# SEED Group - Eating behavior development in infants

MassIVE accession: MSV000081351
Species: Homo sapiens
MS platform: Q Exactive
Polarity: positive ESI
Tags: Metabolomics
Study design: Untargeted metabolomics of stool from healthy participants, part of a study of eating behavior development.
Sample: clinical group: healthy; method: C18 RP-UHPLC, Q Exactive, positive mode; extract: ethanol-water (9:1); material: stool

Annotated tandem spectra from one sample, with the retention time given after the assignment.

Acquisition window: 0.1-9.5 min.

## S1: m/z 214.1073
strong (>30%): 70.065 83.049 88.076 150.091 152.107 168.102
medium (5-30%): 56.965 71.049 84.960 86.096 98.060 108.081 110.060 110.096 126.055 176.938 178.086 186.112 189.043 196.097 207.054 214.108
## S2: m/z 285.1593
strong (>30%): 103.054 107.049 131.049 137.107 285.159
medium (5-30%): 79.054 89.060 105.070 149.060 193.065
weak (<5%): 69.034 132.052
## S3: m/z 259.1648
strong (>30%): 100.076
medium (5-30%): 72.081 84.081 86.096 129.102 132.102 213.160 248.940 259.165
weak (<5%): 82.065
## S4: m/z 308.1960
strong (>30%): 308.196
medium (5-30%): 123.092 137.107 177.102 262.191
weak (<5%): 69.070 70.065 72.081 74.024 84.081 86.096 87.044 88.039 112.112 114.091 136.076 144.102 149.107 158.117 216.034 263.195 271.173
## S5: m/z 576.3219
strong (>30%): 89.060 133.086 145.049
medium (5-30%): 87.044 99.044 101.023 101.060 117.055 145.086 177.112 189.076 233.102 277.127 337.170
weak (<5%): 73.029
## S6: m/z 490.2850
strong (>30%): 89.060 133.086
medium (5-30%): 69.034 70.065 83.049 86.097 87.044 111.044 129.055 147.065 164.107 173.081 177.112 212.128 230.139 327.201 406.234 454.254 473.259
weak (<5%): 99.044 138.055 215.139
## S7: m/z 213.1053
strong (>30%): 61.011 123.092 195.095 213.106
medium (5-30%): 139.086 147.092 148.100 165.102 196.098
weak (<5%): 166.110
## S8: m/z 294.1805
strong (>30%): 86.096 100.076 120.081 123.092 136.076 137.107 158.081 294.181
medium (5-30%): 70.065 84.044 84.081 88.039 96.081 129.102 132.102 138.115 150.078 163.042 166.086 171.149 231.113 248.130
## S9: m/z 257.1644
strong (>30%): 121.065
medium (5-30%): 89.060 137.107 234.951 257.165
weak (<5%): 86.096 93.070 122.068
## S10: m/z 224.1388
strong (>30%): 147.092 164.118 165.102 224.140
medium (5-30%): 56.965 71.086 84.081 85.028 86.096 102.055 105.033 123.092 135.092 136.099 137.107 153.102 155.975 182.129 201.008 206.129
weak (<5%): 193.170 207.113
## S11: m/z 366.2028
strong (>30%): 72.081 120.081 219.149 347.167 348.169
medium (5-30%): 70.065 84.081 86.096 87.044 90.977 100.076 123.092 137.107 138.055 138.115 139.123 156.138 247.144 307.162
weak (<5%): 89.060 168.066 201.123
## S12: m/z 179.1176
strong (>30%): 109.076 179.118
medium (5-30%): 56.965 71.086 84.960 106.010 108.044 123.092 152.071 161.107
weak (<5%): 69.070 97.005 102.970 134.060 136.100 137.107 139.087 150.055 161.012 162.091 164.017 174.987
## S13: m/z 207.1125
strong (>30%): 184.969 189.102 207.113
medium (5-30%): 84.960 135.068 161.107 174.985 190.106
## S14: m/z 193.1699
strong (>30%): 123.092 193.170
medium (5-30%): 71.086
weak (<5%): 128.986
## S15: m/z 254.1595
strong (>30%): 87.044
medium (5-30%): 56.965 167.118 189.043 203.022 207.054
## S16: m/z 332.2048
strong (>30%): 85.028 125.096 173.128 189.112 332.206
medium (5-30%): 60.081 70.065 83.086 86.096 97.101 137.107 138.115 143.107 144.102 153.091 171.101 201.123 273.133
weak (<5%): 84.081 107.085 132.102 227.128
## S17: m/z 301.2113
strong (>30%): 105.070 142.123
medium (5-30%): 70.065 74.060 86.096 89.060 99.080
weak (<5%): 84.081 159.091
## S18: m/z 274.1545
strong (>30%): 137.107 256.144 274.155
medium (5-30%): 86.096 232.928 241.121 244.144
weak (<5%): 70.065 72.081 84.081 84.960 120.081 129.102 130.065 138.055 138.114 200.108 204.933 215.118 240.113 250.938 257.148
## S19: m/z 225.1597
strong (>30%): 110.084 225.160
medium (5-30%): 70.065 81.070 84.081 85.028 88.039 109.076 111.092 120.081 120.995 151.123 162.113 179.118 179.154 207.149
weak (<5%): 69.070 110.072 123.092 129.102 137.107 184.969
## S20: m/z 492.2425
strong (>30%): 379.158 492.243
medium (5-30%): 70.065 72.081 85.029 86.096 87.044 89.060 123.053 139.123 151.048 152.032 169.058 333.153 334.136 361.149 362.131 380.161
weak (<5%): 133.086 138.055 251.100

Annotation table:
S1 (214.1073): Ion C10H16NO4+, likely [M+H]+ of C10H15NO4; structure open. Estimated probability 0.80. Eluted at 1.6 min.
Peak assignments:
70.065 = C4H8N+ loss of C6H8O4
71.049 = C4H7O+ loss of C6H9NO3
83.049 = C5H7O+ loss of C5H9NO3
86.096 = C5H12N+ loss of C5H4O4
88.076 = C4H10NO+ loss of C6H6O3
98.060 = C5H8NO+ loss of C5H8O3
108.081 = C7H10N+ loss of C3H6O4
110.060 = C6H8NO+ loss of C4H8O3
110.096 = C7H12N+ loss of C3H4O4
126.055 = C6H8NO2+ loss of C4H8O2
150.091 = C9H12NO+ loss of CH2O2 + H2O
152.107 = C9H14NO+ loss of CH2O3
168.102 = C9H14NO2+ loss of CH2O2
178.086 = C10H12NO2+ loss of 2 H2O
186.112 = C9H16NO3+ loss of CO
196.097 = C10H14NO3+ loss of H2O
214.108 = C10H16NO4+ (precursor)
S2 (285.1593): Composition C17H21N2O2+; not identified further. Eluted at 2.8 min.
Peak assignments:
69.034 = C4H5O+
79.054 = C6H7+
103.054 = C8H7+ loss of C9H14N2O2
105.070 = C8H9+ loss of C9H12N2O2
107.049 = C7H7O+ loss of C10H14N2O
131.049 = C9H7O+ loss of C8H14N2O
137.107 = C8H13N2+ loss of C9H8O2
149.060 = C9H9O2+ loss of C8H12N2
193.065 = C14H9O+ loss of C3H12N2O
285.159 = C17H21N2O2+ (precursor)
S3 (259.1648): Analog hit: Thr-Ile | CCC(C)C(NC(=O)C(N)C(C)O)C(=O)O | [M+H]+ | delta +26.0157 | +C2H2. Formula C12H22N2O4, [M+H]+. Reads as C2H2 more (two carbons and a double bond). The scaffold is a hypothesis. Eluted at 1.1 min.
Peak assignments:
72.081 = C4H10N+ loss of C8H13NO4
82.065 = C5H8N+ loss of C7H15NO4
84.081 = C5H10N+ loss of C7H13NO4
86.096 = C5H12N+ loss of C7H11NO4
100.076 = C5H10NO+ loss of C7H13NO3
129.102 = C6H13N2O+ loss of C6H10O3
132.102 = C6H14NO2+ loss of C6H9NO2
213.160 = C11H21N2O2+ loss of CH2O2
259.165 = C12H23N2O4+ (precursor)
S4 (308.1960): Composition C16H26N3O3+; not identified further. Eluted at 2.7 min.
Peak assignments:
69.070 = C5H9+
70.065 = C4H8N+
72.081 = C4H10N+
74.024 = C2H4NO2+
84.081 = C5H10N+
86.096 = C5H12N+
87.044 = C4H7O2+
88.039 = C3H6NO2+
112.112 = C7H14N+ loss of C9H12N2O3
114.091 = C6H12NO+ loss of C10H14N2O2
123.092 = C7H11N2+ loss of C9H15NO3
136.076 = C8H10NO+ loss of C8H16N2O2
137.107 = C8H13N2+ loss of C8H13NO3
144.102 = C7H14NO2+ loss of C9H12N2O
149.107 = C9H13N2+ loss of C7H13NO3
158.117 = C8H16NO2+ loss of C8H10N2O
177.102 = C10H13N2O+ loss of C6H13NO2
262.191 = C15H24N3O+ loss of CH2O2
308.196 = C16H26N3O3+ (precursor)
S5 (576.3219): Ion C24H50NO14+, likely [M+NH4]+ of C24H46O14; structure open. Eluted at 3.1 min.
Candidates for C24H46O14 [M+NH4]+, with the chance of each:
O=C(O)CCC(=O)OCCOCCOCCOCCOCCOCCOCCOCCOCCOCCO (in silico) 0.16
something else 0.84
Peak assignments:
73.029 = C3H5O2+
87.044 = C4H7O2+
89.060 = C4H9O2+
99.044 = C5H7O2+
101.023 = C4H5O3+
101.060 = C5H9O2+
117.055 = C5H9O3+
145.049 = C6H9O4+
145.086 = C7H13O3+
177.112 = C8H17O4+
189.076 = C8H13O5+
233.102 = C10H17O6+
277.127 = C12H21O7+
S6 (490.2850): Ion C20H44NO12+, likely [M+NH4]+ of C20H40O12; structure open. Likely class: Organooxygen compounds. Eluted at 2.3 min.
Peak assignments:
69.034 = C4H5O+
83.049 = C5H7O+
87.044 = C4H7O2+
89.060 = C4H9O2+
99.044 = C5H7O2+
111.044 = C6H7O2+
129.055 = C6H9O3+
147.065 = C6H11O4+
164.107 = C10H14NO+
173.081 = C8H13O4+
177.112 = C8H17O4+
212.128 = C11H18NO3+
230.139 = C11H20NO4+
327.201 = C14H31O8+ loss of C6H13NO4
473.259 = C20H41O12+ loss of NH3
S7 (213.1053): Ion C10H17N2OS+, likely [M+H]+ of C10H16N2OS; structure open. Eluted at 2.7 min.
Peak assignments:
61.011 = C2H5S+ loss of C8H12N2O
123.092 = C7H11N2+ loss of C3H6OS
139.086 = C7H11N2O+ loss of C3H6S
147.092 = C9H11N2+ loss of CH6OS
165.102 = C9H13N2O+ loss of CH4S
195.095 = C10H15N2S+ loss of H2O
213.106 = C10H17N2OS+ (precursor)
S8 (294.1805): Tentative composition C15H24N3O3+. Eluted at 1.1 min.
Peak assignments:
70.065 = C4H8N+
84.044 = C4H6NO+
84.081 = C5H10N+
86.096 = C5H12N+
88.039 = C3H6NO2+
96.081 = C6H10N+ loss of C9H14N2O3
100.076 = C5H10NO+ loss of C10H14N2O2
120.081 = C8H10N+ loss of C7H14N2O3
123.092 = C7H11N2+ loss of C8H13NO3
129.102 = C6H13N2O+ loss of C9H11NO2
132.102 = C6H14NO2+ loss of C9H10N2O
136.076 = C8H10NO+ loss of C7H14N2O2
137.107 = C8H13N2+ loss of C7H11NO3
158.081 = C7H12NO3+ loss of C8H12N2
166.086 = C9H12NO2+ loss of C6H12N2O
171.149 = C9H19N2O+ loss of C6H5NO2
231.113 = C13H15N2O2+ loss of C2H9NO
294.181 = C15H24N3O3+ (precursor)
S9 (257.1644): Composition C16H21N2O+; not identified further. Estimated probability 1.00. Eluted at 1.9 min.
Peak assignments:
86.096 = C5H12N+ loss of C11H9NO
93.070 = C7H9+ loss of C9H12N2O
121.065 = C8H9O+ loss of C8H12N2
137.107 = C8H13N2+ loss of C8H8O
257.165 = C16H21N2O+ (precursor)
S10 (224.1388): Ion C11H18N3O2+, likely [M+H]+ of C11H17N3O2; structure open. Eluted at 1.2 min.
Peak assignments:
71.086 = C5H11+ loss of C6H7N3O2
84.081 = C5H10N+ loss of C6H8N2O2
85.028 = C4H5O2+ loss of C7H13N3
86.096 = C5H12N+ loss of C6H6N2O2
102.055 = C4H8NO2+ loss of C7H10N2
105.033 = C7H5O+ loss of C4H13N3O
123.092 = C7H11N2+ loss of C4H7NO2
135.092 = C8H11N2+ loss of C3H7NO2
137.107 = C8H13N2+ loss of C3H5NO2
147.092 = C9H11N2+ loss of C2H7NO2
153.102 = C8H13N2O+ loss of C3H5NO
164.118 = C9H14N3+ loss of C2H4O2
165.102 = C9H13N2O+ loss of C2H5NO
182.129 = C9H16N3O+ loss of C2H2O
206.129 = C11H16N3O+ loss of H2O
207.113 = C11H15N2O2+ loss of NH3
224.140 = C11H18N3O2+ (precursor)
S11 (366.2028): Ion C18H28N3O5+, likely [M+H]+ of C18H27N3O5; structure open. Eluted at 1.9 min.
Peak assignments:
70.065 = C4H8N+
72.081 = C4H10N+
84.081 = C5H10N+
86.096 = C5H12N+
87.044 = C4H7O2+
100.076 = C5H10NO+
120.081 = C8H10N+
123.092 = C7H11N2+
137.107 = C8H13N2+
138.055 = C7H8NO2+
139.123 = C8H15N2+
156.138 = C9H18NO+
168.066 = C8H10NO3+ loss of C10H18N2O2
201.123 = C9H17N2O3+ loss of C9H11NO2
219.149 = C13H19N2O+ loss of C5H9NO4
247.144 = C14H19N2O2+ loss of C4H9NO3
S12 (179.1176): Composition C10H15N2O+; not identified further. Estimated probability 0.98. Eluted at 1.3 min.
Peak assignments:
69.070 = C5H9+ loss of C5H6N2O
71.086 = C5H11+ loss of C5H4N2O
108.044 = C6H6NO+ loss of C4H9N
109.076 = C6H9N2+ loss of C4H6O
123.092 = C7H11N2+ loss of C3H4O
134.060 = C8H8NO+ loss of C2H7N
137.107 = C8H13N2+ loss of C2H2O
139.087 = C7H11N2O+ loss of C3H4
161.107 = C10H13N2+ loss of H2O
162.091 = C10H12NO+ loss of NH3
179.118 = C10H15N2O+ (precursor)
S13 (207.1125): Composition C11H15N2O2+; not identified further. Eluted at 2.9 min.
Peak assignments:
135.068 = C8H9NO+•
161.107 = C10H13N2+ loss of CH2O2
189.102 = C11H13N2O+ loss of H2O
207.113 = C11H15N2O2+ (precursor)
S14 (193.1699): Composition C12H21N2+; not identified further. Eluted at 1.7 min.
Peak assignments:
71.086 = C5H11+ loss of C7H10N2
123.092 = C7H11N2+ loss of C5H10
193.170 = C12H21N2+ (precursor)
S15 (254.1595): Ion C10H24NO6+, likely [M+NH4]+ of C10H20O6; structure open. Estimated probability 0.97. Eluted at 1.6 min.
Candidates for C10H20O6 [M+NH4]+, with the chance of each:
2-[2-[2-(2-hydroxyethoxy)ethoxy]ethoxy]ethyl acetate, CC(=O)OCCOCCOCCOCCO (in silico) 0.16
1,4,7,10,13-pentaoxacyclopentadecan-2-ol, OC1COCCOCCOCCOCCO1 0.04
something else 0.80
Peak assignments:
87.044 = C4H7O2+ loss of C6H17NO4
S16 (332.2048): CAR 9:1;O2, C16H29NO6, [M+H]+; acylcarnitine by its class-specific fragments. Eluted at 2.8 min.
Peak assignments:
60.081 = C3H10N+
70.065 = C4H8N+
83.086 = C6H11+
84.081 = C5H10N+
85.028 = C4H5O2+
86.096 = C5H12N+
97.101 = C7H13+
107.085 = C8H11+
125.096 = C8H13O+
132.102 = C6H14NO2+
143.107 = C8H15O2+ loss of C8H15NO4
144.102 = C7H14NO2+ loss of C9H16O4
153.091 = C9H13O2+ loss of C7H17NO4
171.101 = C9H15O3+ loss of C7H15NO3
189.112 = C9H17O4+ loss of C7H13NO2
227.128 = C12H19O4+ loss of C4H11NO2
273.133 = C13H21O6+ loss of C3H9N
332.206 = C16H30NO6+ (precursor)
S17 (301.2113): Ion C15H29N2O4+, likely [M+H]+ of C15H28N2O4; structure open. Likely class: Carboxylic acids and derivatives. Eluted at 2.4 min.
Peak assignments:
70.065 = C4H8N+
74.060 = C3H8NO+
84.081 = C5H10N+
86.096 = C5H12N+
99.080 = C6H11O+
105.070 = C8H9+ loss of C7H20N2O4
142.123 = C8H16NO+ loss of C7H13NO3
159.091 = C10H11N2+ loss of C5H18O4
S18 (274.1545): Ion C15H20N3O2+, likely [M+H]+ of C15H19N3O2; structure open. Estimated probability 0.80. Eluted at 2.5 min.
Peak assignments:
70.065 = C4H8N+
72.081 = C4H10N+
84.081 = C5H10N+ loss of C10H10N2O2
86.096 = C5H12N+ loss of C10H8N2O2
120.081 = C8H10N+ loss of C7H10N2O2
129.102 = C6H13N2O+ loss of C9H7NO
130.065 = C9H8N+ loss of C6H12N2O2
137.107 = C8H13N2+ loss of C7H7NO2
138.055 = C7H8NO2+ loss of C8H12N2
200.108 = C13H14NO+ loss of C2H6N2O
215.118 = C13H15N2O+ loss of C2H5NO
240.113 = C14H14N3O+ loss of CH6O
241.121 = C14H15N3O+•
244.144 = C14H18N3O+ loss of CH2O
256.144 = C15H18N3O+ loss of H2O
274.155 = C15H20N3O2+ (precursor)
S19 (225.1597): Tentative composition C12H21N2O2+. Eluted at 2.5 min.
Peak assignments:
69.070 = C5H9+ loss of C7H12N2O2
70.065 = C4H8N+ loss of C8H13NO2
81.070 = C6H9+ loss of C6H12N2O2
84.081 = C5H10N+ loss of C7H11NO2
85.028 = C4H5O2+ loss of C8H16N2
88.039 = C3H6NO2+ loss of C9H15N
109.076 = C6H9N2+ loss of C6H12O2
111.092 = C6H11N2+ loss of C6H10O2
120.081 = C8H10N+ loss of C4H11NO2
123.092 = C7H11N2+ loss of C5H10O2
129.102 = C6H13N2O+ loss of C6H8O
137.107 = C8H13N2+ loss of C4H8O2
151.123 = C9H15N2+ loss of C3H6O2
179.118 = C10H15N2O+ loss of C2H6O
179.154 = C11H19N2+ loss of CH2O2
207.149 = C12H19N2O+ loss of H2O
225.160 = C12H21N2O2+ (precursor)
S20 (492.2425): Ion C21H35N5NaO7+, likely [M+Na]+ of C21H35N5O7; structure open. Eluted at 3.0 min.
Candidates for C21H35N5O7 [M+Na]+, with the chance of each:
CCC(C)C(NC(=O)C(CCC(N)=O)NC(=O)C(NC(=O)C1CCC(=O)N1)C(C)C)C(=O)O (in silico) 0.11
CC(C)CC(NC(=O)C(CCC(N)=O)NC(=O)C(NC(=O)C1CCC(=O)N1)C(C)C)C(=O)O (in silico) 0.03
something else 0.86
Peak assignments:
70.065 = C4H8N+
72.081 = C4H10N+
85.029 = C4H5O2+
86.096 = C5H12N+
87.044 = C4H7O2+
89.060 = C4H9O2+
123.053 = C4H8N2NaO+
138.055 = C7H8NO2+
139.123 = C8H15N2+
151.048 = C5H8N2NaO2+
152.032 = C5H7NNaO3+
169.058 = C5H10N2NaO3+
333.153 = C14H22N4NaO4+ loss of C7H13NO3
361.149 = C15H22N4NaO5+ loss of C6H13NO2
362.131 = C15H21N3NaO6+ loss of C6H14N2O
379.158 = C15H24N4NaO6+ loss of C6H11NO
492.243 = C21H35N5NaO7+ (precursor)
